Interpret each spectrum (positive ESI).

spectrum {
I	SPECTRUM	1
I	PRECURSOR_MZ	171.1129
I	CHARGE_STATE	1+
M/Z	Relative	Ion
57.0344	4
70.0659	5	C4H8N+
110.0606	3
115.0870	100	C5H11N2O+ loss of C3H4O
116.0905	5
125.1077	2
153.1024	12	C8H13N2O+ loss of H2O
171.1130	17	C8H15N2O2+ (precursor)
}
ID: Ion formula C8H15N2O2+; adduct and structure open. RT 1.9 min.

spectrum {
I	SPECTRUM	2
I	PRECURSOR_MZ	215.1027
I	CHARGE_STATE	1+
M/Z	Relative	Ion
70.0660	13	C4H8N+
84.0815	16	C5H10N+
125.0713	19	C6H9N2O+ loss of C3H6O3
126.0917	33	C7H12NO+ loss of C2H3NO3
133.0763	12	C8H9N2+ loss of CH6O4
137.0711	80	C7H9N2O+ loss of C2H6O3
151.0868	14	C8H11N2O+ loss of CH2O2 + H2O
161.0709	18	C9H9N2O+ loss of 3 H2O
167.0817	23	C8H11N2O2+ loss of CH4O2
179.0817	66	C9H11N2O2+ loss of 2 H2O
196.0805	49
197.0935	44	C9H13N2O3+ loss of H2O
199.0714	15	C8H11N2O4+ loss of CH4
215.1028	100	C9H15N2O4+ (precursor)
}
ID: Ion C9H15N2O4+, likely [M+H]+ of C9H14N2O4; structure open. RT 1.9 min.

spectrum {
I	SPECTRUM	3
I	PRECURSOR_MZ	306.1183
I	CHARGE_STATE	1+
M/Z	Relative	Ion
85.0290	16	C4H5O2+
126.0552	76	C6H8NO2+
126.0916	25	C7H12NO+
127.0392	19	C6H7O3+
130.0501	16	C5H8NO3+
144.0657	97	C6H10NO3+
149.0744	18
202.0711	19	C8H12NO5+
259.0906	16
260.1136	23	C11H18NO6+ loss of CH2O2
270.0972	16	C12H16NO6+ loss of 2 H2O
278.1236	49	C11H20NO7+ loss of CO
288.1078	84	C12H18NO7+ loss of H2O
306.1184	100	C12H20NO8+ (precursor)
}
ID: Ion formula C12H20NO8+; adduct and structure open. RT 1.9 min.

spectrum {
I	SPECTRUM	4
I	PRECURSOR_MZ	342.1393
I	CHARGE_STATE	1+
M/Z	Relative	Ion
61.0293	5	C2H5O2+
69.0343	7	C4H5O+
85.0291	100	C4H5O2+
86.0322	4
91.0397	10	C3H7O3+
97.0289	22	C5H5O2+
99.0448	5	C5H7O2+
109.0288	7	C6H5O2+
127.0392	38	C6H7O3+
145.0497	71	C6H9O4+
146.0532	4
163.0602	11	C6H11O5+
180.0867	4	C6H14NO5+
210.0627	3
}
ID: Ion C12H24NO10+, likely [M+NH4]+ of C12H20O10; structure open. RT 1.9 min.
Structure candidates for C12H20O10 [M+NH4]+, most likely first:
- bis-fructose 2',1:2,1'-dianhydride, OCC1OC2(COC3(CO2)OC(CO)C(O)C3O)C(O)C1O 0.11
- OCC1OC(O)C(O)C(O)C1OC1OC2COC(C2O)C1O 0.10
- OCC1OC2OCC3(OCC(O)C(O)C3O)OC2C(O)C1O 0.10
- OCC1OC2OC3C(OC(CO)C(O)C3O)OC2C(O)C1O 0.10
- OCC1OC2OCC3(OC(CO)C(O)C3O)OC2C(O)C1O 0.09
- not listed 0.50

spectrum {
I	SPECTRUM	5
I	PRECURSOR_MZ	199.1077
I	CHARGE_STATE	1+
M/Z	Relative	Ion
61.0293	3
109.0765	10	C6H9N2+ loss of C3H6O3
121.0764	35	C7H9N2+ loss of C2H6O3
133.0764	5	C8H9N2+ loss of CH6O3
135.0919	18	C8H11N2+ loss of CH2O2 + H2O
137.0711	6	C7H9N2O+ loss of C2H6O2
145.0759	3	C9H9N2+ loss of 3 H2O
151.0870	5	C8H11N2O+ loss of CH4O2
163.0867	78	C9H11N2O+ loss of 2 H2O
164.0905	6
180.1020	12
181.0973	58	C9H13N2O2+ loss of H2O
182.1011	5
199.1080	100	C9H15N2O3+ (precursor)
}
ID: Ion C9H15N2O3+, likely [M+H]+ of C9H14N2O3; structure open. Likely class: Diazines. RT 1.9 min.
Structure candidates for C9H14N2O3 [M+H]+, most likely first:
- 2-Methyl-3-(2',3',4'-trihydroxybutyl)pyrazine, Cc1nccnc1CC(O)C(O)CO 0.26
- 4-(6-methylpyrazin-2-yl)butane-1,2,3-triol, Cc1cncc(CC(O)C(O)CO)n1 0.22
- not listed 0.52

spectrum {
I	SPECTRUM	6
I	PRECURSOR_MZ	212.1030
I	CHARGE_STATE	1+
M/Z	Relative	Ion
84.0815	3
125.0712	12	C6H9N2O+ loss of C3H5NO2
126.0916	8	C7H12NO+ loss of C2H2N2O2
153.0659	8	C7H9N2O2+ loss of C2H5NO
195.0766	100	C9H11N2O3+ loss of NH3
196.0801	11
}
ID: Ion C9H14N3O3+, likely [M+H]+ of C9H13N3O3; structure open. Likely class: Carboxylic acids and derivatives. RT 2.0 min.
Structure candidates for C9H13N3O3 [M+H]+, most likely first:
- NC(=O)CC1NC(=O)C2CCCN2C1=O (in silico) 0.21
- not listed 0.79

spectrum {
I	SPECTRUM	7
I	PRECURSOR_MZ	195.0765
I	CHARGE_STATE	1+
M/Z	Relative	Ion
60.0453	6	C2H6NO+
61.0407	6
89.0603	7
98.0604	6	C5H8NO+ loss of C4H3NO2
114.0556	5	C5H8NO2+ loss of C4H3NO
125.0712	100	C6H9N2O+ loss of C3H2O2
126.0748	6
130.0502	6	C5H8NO3+ loss of C4H3N
134.0815	11
152.0919	6
153.0661	29	C7H9N2O2+ loss of C2H2O
176.0922	10
177.1029	5
195.0766	93	C9H11N2O3+ (precursor)
}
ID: Ion formula C9H11N2O3+; adduct and structure open. RT 2.0 min.

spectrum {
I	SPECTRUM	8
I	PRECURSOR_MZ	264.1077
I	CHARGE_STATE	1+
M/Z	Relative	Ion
86.0607	14	C4H8NO+
92.0712	17	C3H10NO2+
115.0870	55
130.0501	24	C5H8NO3+
133.0974	30
158.0813	27	C7H12NO3+
202.0712	49	C8H12NO5+ loss of C2H6O2
204.0869	75	C8H14NO5+ loss of C2H4O2
218.1025	7	C9H16NO5+ loss of CH2O2
228.0869	8	C10H14NO5+ loss of 2 H2O
236.1130	13	C9H18NO6+ loss of CO
245.1496	18
246.0973	40	C10H16NO6+ loss of H2O
264.1079	100	C10H18NO7+ (precursor)
}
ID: Ion formula C10H18NO7+; adduct and structure open. Likely class: Carboxylic acids and derivatives. RT 2.0 min.

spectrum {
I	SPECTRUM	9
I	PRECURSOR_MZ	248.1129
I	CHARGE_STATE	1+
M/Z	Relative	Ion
58.0661	13	C3H8N+
70.0660	24	C4H8N+
76.0765	26	C3H10NO+
84.0451	13	C4H6NO+
124.0761	16	C7H10NO+
128.0709	10	C6H10NO2+
130.0501	48	C5H8NO3+
142.0864	58	C7H12NO2+
187.1079	18
211.1078	9
212.0919	29	C10H14NO4+ loss of 2 H2O
229.1190	13
230.1024	54	C10H16NO5+ loss of H2O
248.1130	100	C10H18NO6+ (precursor)
}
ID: Ion C10H18NO6+, likely [M+H]+ of C10H17NO6; structure open. Likely class: Carboxylic acids and derivatives. RT 2.0 min.

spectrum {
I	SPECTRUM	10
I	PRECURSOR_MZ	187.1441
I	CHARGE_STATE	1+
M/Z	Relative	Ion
72.0451	3	C3H6NO+
86.0971	43	C5H12N+
87.1002	2
128.1073	65	C7H14NO+ (*CCCCCNC(C)=O)
129.1109	4
145.1337	100	C7H17N2O+ loss of C2H2O
146.1371	7
169.1338	3	C9H17N2O+ loss of H2O
187.1443	30	C9H19N2O2+ (precursor)
}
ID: [M+H]+, C9H18N2O2, CC(=O)NCCCCCNC(C)=O, N-(5-acetamidopentyl)acetamide [level 2] No standard was run, so an isomer is possible. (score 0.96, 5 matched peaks). RT 2.0 min.

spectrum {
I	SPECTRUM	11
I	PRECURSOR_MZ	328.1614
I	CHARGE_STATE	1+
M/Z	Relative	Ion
70.0659	19	C4H8N+
139.0868	16	C7H11N2O+
171.0878	21	C6H11N4O2+
206.0925	11	C10H12N3O2+
222.1351	20
223.1192	100	C10H15N4O2+
224.1226	12
240.1457	83	C10H18N5O2+ loss of C3H4O3
241.1292	8	C10H17N4O3+ loss of C3H5NO2
265.1296	33	C12H17N4O3+ loss of CH5NO2
282.1562	64	C12H20N5O3+ loss of CH2O2
283.1365	17
286.1511	22	C11H20N5O4+ loss of C2H2O
311.1348	11
}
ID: Ion C13H22N5O5+, likely [M+H]+ of C13H21N5O5; structure open. RT 2.0 min.

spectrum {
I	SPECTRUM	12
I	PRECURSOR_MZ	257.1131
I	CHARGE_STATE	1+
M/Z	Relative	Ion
84.0451	74	C4H6NO+
96.0451	4	C5H6NO+
97.0289	5	C5H5O2+
108.0448	6	C6H6NO+
125.0712	30	C6H9N2O+
129.0660	15	C5H9N2O2+
130.0501	35	C5H8NO3+
147.0764	7	C5H11N2O3+
195.0768	9	C9H11N2O3+ loss of C2H6O2
213.0869	5	C9H13N2O4+ loss of C2H4O
223.0714	9	C10H11N2O4+ loss of CH6O
240.0864	37	C11H14NO5+ loss of NH3
241.0820	18	C10H13N2O5+ loss of CH4
257.1134	100	C11H17N2O5+ (precursor)
}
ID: Ion C11H17N2O5+, likely [M+H]+ of C11H16N2O5; structure open. RT 2.1 min.
Structure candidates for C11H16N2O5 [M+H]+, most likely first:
- 1-(beta-Ribofuranosyl)-1,4-dihydronicotinamide, NC(=O)C1=CN(C2OC(CO)C(O)C2O)C=CC1 0.38
- NC(=O)C1=CN(C2(O)COC(CO)C2O)C=CC1 0.03
- not listed 0.59

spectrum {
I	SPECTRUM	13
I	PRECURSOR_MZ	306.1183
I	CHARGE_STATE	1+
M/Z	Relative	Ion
85.0291	16	C4H5O2+
97.0289	17	C5H5O2+
99.0447	18	C5H7O2+
126.0552	67	C6H8NO2+
127.0393	19	C6H7O3+
144.0657	100	C6H10NO3+
162.0764	27	C6H12NO4+
176.0710	13	C10H10NO2+
248.1130	15	C10H18NO6+ loss of C2H2O2
270.0966	12
278.1236	12	C11H20NO7+ loss of CO
288.1078	62	C12H18NO7+ loss of H2O
290.1237	20
306.1183	55	C12H20NO8+ (precursor)
}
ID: Ion formula C12H20NO8+; adduct and structure open. RT 2.1 min.

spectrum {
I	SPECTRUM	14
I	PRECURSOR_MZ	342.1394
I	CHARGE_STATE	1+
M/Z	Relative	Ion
61.0294	5	C2H5O2+
69.0343	8	C4H5O+
85.0291	100	C4H5O2+
89.0604	7	C4H9O2+
91.0395	8	C3H7O3+
97.0289	23	C5H5O2+
99.0445	6	C5H7O2+
109.0288	7	C6H5O2+
127.0392	41	C6H7O3+
133.0858	6	C6H13O3+
145.0496	67	C6H9O4+
146.0530	4
163.0601	13	C6H11O5+
166.0723	5	C5H12NO5+
}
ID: Ion C12H24NO10+, likely [M+NH4]+ of C12H20O10; structure open. RT 2.1 min.
Structure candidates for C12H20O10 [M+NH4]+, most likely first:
- bis-fructose 2',1:2,1'-dianhydride, OCC1OC2(COC3(CO2)OC(CO)C(O)C3O)C(O)C1O 0.11
- OCC1OC(O)C(O)C(O)C1OC1OC2COC(C2O)C1O 0.10
- OCC1OC2OCC3(OCC(O)C(O)C3O)OC2C(O)C1O 0.10
- OCC1OC2OC3C(OC(CO)C(O)C3O)OC2C(O)C1O 0.10
- OCC1OC2OCC3(OC(CO)C(O)C3O)OC2C(O)C1O 0.09
- not listed 0.50

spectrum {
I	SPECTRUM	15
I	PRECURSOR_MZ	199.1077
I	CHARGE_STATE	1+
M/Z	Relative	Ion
109.0765	11	C6H9N2+ loss of C3H6O3
121.0764	33	C7H9N2+ loss of C2H6O3
135.0917	16	C8H11N2+ loss of CH2O2 + H2O
137.0710	6	C7H9N2O+ loss of C2H6O2
138.0915	6	C8H12NO+ loss of CH3NO2
151.0868	7	C8H11N2O+ loss of CH4O2
155.0816	10	C7H11N2O2+ loss of C2H4O
163.0867	78	C9H11N2O+ loss of 2 H2O
164.0905	7
180.1020	15
181.0972	61	C9H13N2O2+ loss of H2O
182.1005	5
183.0765	14	C8H11N2O3+ loss of CH4
199.1079	100	C9H15N2O3+ (precursor)
}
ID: Ion C9H15N2O3+, likely [M+H]+ of C9H14N2O3; structure open. RT 2.1 min.
Structure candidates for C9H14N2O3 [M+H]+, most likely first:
- 2-Methyl-3-(2',3',4'-trihydroxybutyl)pyrazine, Cc1nccnc1CC(O)C(O)CO 0.26
- 4-(6-methylpyrazin-2-yl)butane-1,2,3-triol, Cc1cncc(CC(O)C(O)CO)n1 0.22
- not listed 0.52

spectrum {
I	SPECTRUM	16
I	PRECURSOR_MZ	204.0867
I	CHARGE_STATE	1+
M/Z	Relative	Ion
60.0453	18	C2H6NO+
84.0451	22	C4H6NO+
85.0291	20	C4H5O2+
96.0449	9	C5H6NO+
97.0290	22	C5H5O2+
126.0552	45	C6H8NO2+ loss of C2H6O3
127.0391	10	C6H7O3+ loss of C2H7NO2
138.0551	100	C7H8NO2+ loss of CH6O3
144.0656	42	C6H10NO3+ loss of C2H4O2
162.0762	9	C6H12NO4+ loss of C2H2O
168.0657	16	C8H10NO3+ loss of 2 H2O
185.0559	18
186.0761	11	C8H12NO4+ loss of H2O
204.0865	19	C8H14NO5+ (precursor)
}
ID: Ion formula C8H14NO5+; adduct and structure open. RT 2.1 min.

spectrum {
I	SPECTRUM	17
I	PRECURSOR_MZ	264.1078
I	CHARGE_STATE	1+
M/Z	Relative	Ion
86.0607	12	C4H8NO+
92.0712	13	C3H10NO2+
100.0761	14	C5H10NO+
115.0870	30
130.0501	22	C5H8NO3+
133.0972	21
152.0571	12
158.0813	27	C7H12NO3+
202.0711	40	C8H12NO5+ loss of C2H6O2
204.0869	68	C8H14NO5+ loss of C2H4O2
218.1021	11	C9H16NO5+ loss of CH2O2
236.1136	12	C9H18NO6+ loss of CO
246.0969	42	C10H16NO6+ loss of H2O
264.1078	100	C10H18NO7+ (precursor)
}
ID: Ion formula C10H18NO7+; adduct and structure open. RT 2.1 min.

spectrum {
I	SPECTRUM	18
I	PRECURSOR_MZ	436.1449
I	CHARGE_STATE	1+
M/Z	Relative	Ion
84.0451	8	C4H6NO+
85.0291	7	C4H5O2+
97.0290	30	C5H5O2+
127.0391	7	C6H7O3+
130.0501	100	C5H8NO3+
138.0553	9	C7H8NO2+
142.0500	12	C6H8NO3+
155.0105	7
192.0656	11	C10H10NO3+
226.0711	17	C10H12NO5+
238.0712	64	C11H12NO5+
239.0745	6
256.0816	17	C11H14NO6+
309.0625	9
}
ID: Ion formula C17H26NO12+; adduct and structure open. RT 2.2 min.

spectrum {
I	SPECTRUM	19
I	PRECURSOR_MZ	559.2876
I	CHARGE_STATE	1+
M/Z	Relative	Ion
57.0708	5	C4H9+
71.0863	4
81.0706	5	C6H9+
83.0862	4	C6H11+
95.0861	6	C7H11+
98.9847	5	H4O4P+
109.1016	4	C8H13+
147.0587	9
155.0105	25	C3H8O5P+
266.1071	6
268.0771	8
297.1218	9
299.2581	100	C18H35O3+
300.2615	18
}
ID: Ion formula C24H48O12P+; adduct and structure open. RT 2.2 min.

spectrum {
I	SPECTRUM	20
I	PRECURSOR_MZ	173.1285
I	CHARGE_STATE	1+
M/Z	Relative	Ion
72.0451	2	C3H6NO+
72.0816	16	C4H10N+
113.1077	6	C6H13N2+ loss of C2H4O2
114.0917	100	C6H12NO+ (*CCCCNC(C)=O)
115.0951	6
131.1181	81	C6H15N2O+ loss of C2H2O
132.1218	5
173.1286	25	C8H17N2O2+ (precursor)
}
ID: C8H16N2O2, seen as [M+H]+. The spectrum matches N-(4-acetamidobutyl)acetamide, CC(=O)NCCCCNC(C)=O (MSI level 2). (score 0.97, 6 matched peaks). RT 2.2 min.

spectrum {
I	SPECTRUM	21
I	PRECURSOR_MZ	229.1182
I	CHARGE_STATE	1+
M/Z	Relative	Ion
133.0763	4	C8H9N2+ loss of C2H8O4
147.0919	5	C9H11N2+ loss of CH6O4
151.0868	18	C8H11N2O+ loss of C2H6O3
165.1025	4	C9H13N2O+ loss of CH2O2 + H2O
167.0815	4	C8H11N2O2+ loss of C2H6O2
175.0868	20	C10H11N2O+ loss of 3 H2O
181.0972	4	C9H13N2O2+ loss of CH4O2
193.0975	49	C10H13N2O2+ loss of 2 H2O
194.0815	4	C10H12NO3+ loss of H2O + NH3
194.1007	5
211.1079	44	C10H15N2O3+ loss of H2O
212.0916	4	C10H14NO4+ loss of NH3
212.1112	5
229.1185	100	C10H17N2O4+ (precursor)
}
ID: Ion C10H17N2O4+, likely [M+H]+ of C10H16N2O4; structure open. Likely class: Diazines. RT 2.2 min.

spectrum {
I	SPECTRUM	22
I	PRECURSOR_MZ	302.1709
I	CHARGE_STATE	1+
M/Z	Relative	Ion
84.0814	100	C5H10N+
113.0601	11	C6H9O2+
114.0553	46	C5H8NO2+
115.0869	13	C5H11N2O+
126.0915	39	C7H12NO+
129.1024	28	C6H13N2O+
130.1592	27	C8H20N+
139.0502	49	C6H7N2O2+
157.0972	16	C7H13N2O2+
171.0765	16	C7H11N2O3+
189.1234	77	C8H17N2O3+
207.1129	14	C11H15N2O2+ loss of C2H9NO3
260.1604	22	C11H22N3O4+ loss of C2H2O
285.1064	15
}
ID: Ion C13H24N3O5+, likely [M+H]+ of C13H23N3O5; structure open. Likely class: Carboxylic acids and derivatives. RT 2.3 min.

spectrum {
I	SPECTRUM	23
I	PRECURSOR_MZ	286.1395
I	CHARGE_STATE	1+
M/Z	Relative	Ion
70.0659	10	C4H8N+
84.0449	3
115.0870	100	C5H11N2O+
116.0904	5
130.0501	40	C5H8NO3+
131.0536	2
172.0604	3
181.0974	21	C9H13N2O2+
226.1187	9	C10H16N3O3+ loss of C2H4O2
268.1298	3
}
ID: Ion C12H20N3O5+, likely [M+H]+ of C12H19N3O5; structure open. Likely class: Carboxylic acids and derivatives. RT 2.3 min.
Structure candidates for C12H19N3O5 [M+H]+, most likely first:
- CC(=O)NC(CCC(=O)NC1CCCNC1=O)C(=O)O (in silico) 0.16
- not listed 0.84

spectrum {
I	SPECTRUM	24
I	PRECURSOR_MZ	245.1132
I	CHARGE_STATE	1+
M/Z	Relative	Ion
74.0972	65	C4H12N+
138.0914	8	C8H12NO+
149.0710	16	C8H9N2O+ loss of C2H8O4
161.0710	8	C9H9N2O+ loss of CH8O4
163.0867	19	C9H11N2O+ loss of CH6O4
165.0659	7	C8H9N2O2+ loss of C2H8O3
167.0816	59	C8H11N2O2+ loss of C2H6O3
179.0816	24	C9H11N2O2+ loss of CH6O3
181.0974	6	C9H13N2O2+ loss of CH2O2 + H2O
191.0817	43	C10H11N2O2+ loss of 3 H2O
197.0922	31	C9H13N2O3+ loss of CH4O2
209.0922	50	C10H13N2O3+ loss of 2 H2O
227.1028	53	C10H15N2O4+ loss of H2O
245.1134	100	C10H17N2O5+ (precursor)
}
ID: Ion C10H17N2O5+, likely [M+H]+ of C10H16N2O5; structure open. RT 2.3 min.

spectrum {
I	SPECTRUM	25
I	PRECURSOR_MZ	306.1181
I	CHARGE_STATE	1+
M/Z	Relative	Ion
85.0291	18	C4H5O2+
97.0290	22	C5H5O2+
99.0446	22	C5H7O2+
126.0554	23	C6H8NO2+
127.0392	24	C6H7O3+
144.0657	62	C6H10NO3+
162.0763	41	C6H12NO4+
176.0708	13	C10H10NO2+
228.0860	17
270.0966	16
288.1078	100	C12H18NO7+ loss of H2O
289.1111	13
290.1243	27
306.1183	81	C12H20NO8+ (precursor)
}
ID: Ion formula C12H20NO8+; adduct and structure open. RT 2.3 min.

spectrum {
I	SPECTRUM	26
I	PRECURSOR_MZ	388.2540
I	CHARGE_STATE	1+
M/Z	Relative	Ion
70.0660	9
84.0450	4
85.0291	9	C4H5O2+
87.0448	5	C4H7O2+
89.0603	100	C4H9O2+
90.0636	4
97.0289	6	C5H5O2+
116.0709	4
126.0916	20
127.0392	6	C6H7O3+
133.0861	61	C6H13O3+
145.0497	7	C6H9O4+
177.1124	12	C8H17O4+
187.1082	6
}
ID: Ion formula C16H38NO9+; adduct and structure open. RT 2.3 min.

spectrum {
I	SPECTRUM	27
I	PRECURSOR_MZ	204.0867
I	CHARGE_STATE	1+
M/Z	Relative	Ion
60.0453	23	C2H6NO+
84.0451	53	C4H6NO+
85.0291	41	C4H5O2+
96.0449	23	C5H6NO+
97.0290	27	C5H5O2+
114.0553	24	C5H8NO2+ loss of C3H6O3
126.0553	56	C6H8NO2+ loss of C2H6O3
127.0392	14	C6H7O3+ loss of C2H7NO2
138.0551	100	C7H8NO2+ loss of CH6O3
144.0657	43	C6H10NO3+ loss of C2H4O2
146.0815	14	C6H12NO3+ loss of C2H2O2
168.0658	20	C8H10NO3+ loss of 2 H2O
188.0919	19
204.0867	40	C8H14NO5+ (precursor)
}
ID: Ion formula C8H14NO5+; adduct and structure open. RT 2.3 min.

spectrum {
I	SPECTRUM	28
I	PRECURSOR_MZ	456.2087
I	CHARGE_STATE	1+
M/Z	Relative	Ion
70.0660	100	C4H8N+
126.0552	10	C6H8NO2+
126.0917	7	C7H12NO+
127.0869	9	C6H11N2O+
138.0551	10	C7H8NO2+
155.0815	12	C7H11N2O2+
180.0882	41	C7H10N5O+
185.0924	7	C8H13N2O3+
197.0924	33	C9H13N2O3+
203.1029	81	C8H15N2O4+
204.1064	8
213.1235	28	C10H17N2O3+
242.1138	7	C10H16N3O4+
254.1139	7	C11H16N3O4+
}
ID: Ion C19H30N5O8+, likely [M+H]+ of C19H29N5O8; structure open. RT 2.3 min.
Structure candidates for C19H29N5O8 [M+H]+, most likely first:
- CC(=O)NCC(=O)N1CCCC1C(=O)NCC(=O)N1CCCC1C(=O)NC(CO)C(=O)O (in silico) 0.13
- not listed 0.87

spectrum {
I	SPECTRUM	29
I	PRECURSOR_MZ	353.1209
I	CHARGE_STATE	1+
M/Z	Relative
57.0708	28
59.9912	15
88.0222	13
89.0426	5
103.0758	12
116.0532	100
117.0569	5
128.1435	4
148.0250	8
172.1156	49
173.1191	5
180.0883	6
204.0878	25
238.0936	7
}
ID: No confident match or formula. RT 2.4 min.

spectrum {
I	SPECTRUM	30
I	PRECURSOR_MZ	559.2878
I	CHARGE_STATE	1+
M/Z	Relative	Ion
57.0708	6	C4H9+
71.0863	4	C5H11+
81.0706	5	C6H9+
95.0861	7	C7H11+
98.9846	5	H4O4P+
109.1017	4	C8H13+
147.0588	9
155.0105	26	C3H8O5P+
213.1236	9
266.1071	17	C14H19O3P+•
268.0779	9
297.1219	6
299.2581	100	C18H35O3+
300.2616	19
}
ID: Ion formula C24H48O12P+; adduct and structure open. RT 2.4 min.

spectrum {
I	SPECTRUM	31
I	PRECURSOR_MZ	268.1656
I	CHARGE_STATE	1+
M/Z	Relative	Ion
126.0915	3
209.1286	100	C11H17N2O2+ loss of C2H5NO
210.1321	12
226.1552	55	C11H20N3O2+ loss of C2H2O
227.1587	7
268.1657	48	C13H22N3O3+ (precursor)
}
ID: Ion C13H22N3O3+, likely [M+H]+ of C13H21N3O3; structure open. RT 2.4 min.
Structure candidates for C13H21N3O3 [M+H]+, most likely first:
- CC(=O)NCCCCC1NC(=O)C2CCCN2C1=O (in silico) 0.21
- not listed 0.79

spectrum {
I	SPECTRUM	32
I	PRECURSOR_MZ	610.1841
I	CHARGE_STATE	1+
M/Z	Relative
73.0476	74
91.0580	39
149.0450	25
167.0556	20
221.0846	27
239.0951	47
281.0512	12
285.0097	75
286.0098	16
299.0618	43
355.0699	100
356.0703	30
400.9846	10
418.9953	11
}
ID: Unassigned. RT 2.4 min.

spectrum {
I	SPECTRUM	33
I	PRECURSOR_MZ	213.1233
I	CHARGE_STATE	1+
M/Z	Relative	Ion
61.0292	2
123.0920	8	C7H11N2+ loss of C3H6O3
135.0918	25	C8H11N2+ loss of C2H6O3
136.0953	2
147.0918	2	C9H11N2+ loss of CH6O3
149.1075	10	C9H13N2+ loss of CH2O2 + H2O
151.0866	4	C8H11N2O+ loss of C2H6O2
165.1026	4	C9H13N2O+ loss of CH4O2
177.1024	47	C10H13N2O+ loss of 2 H2O
178.1060	5
195.0766	2
195.1130	38	C10H15N2O2+ loss of H2O
196.1163	4
213.1235	100	C10H17N2O3+ (precursor)
}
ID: Ion formula C10H17N2O3+; adduct and structure open. RT 2.4 min.

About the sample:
Source: Streptomyces nojiriensis
Instrument: Q Exactive HF
Run details: genotype: wild type; genome: CP071139; material: culture extract; strain: JCM 3382
Title: LC-MS/MS analaysis of Streptomyces nojiriensis JCM 3382 for secondary metabolite screening
Keywords: Streptomyces nojiriensis JCM 3382, antibiotics, nojirimycin, biosynthetic gene cluster, secondary metabolism, comparative genomics
Repository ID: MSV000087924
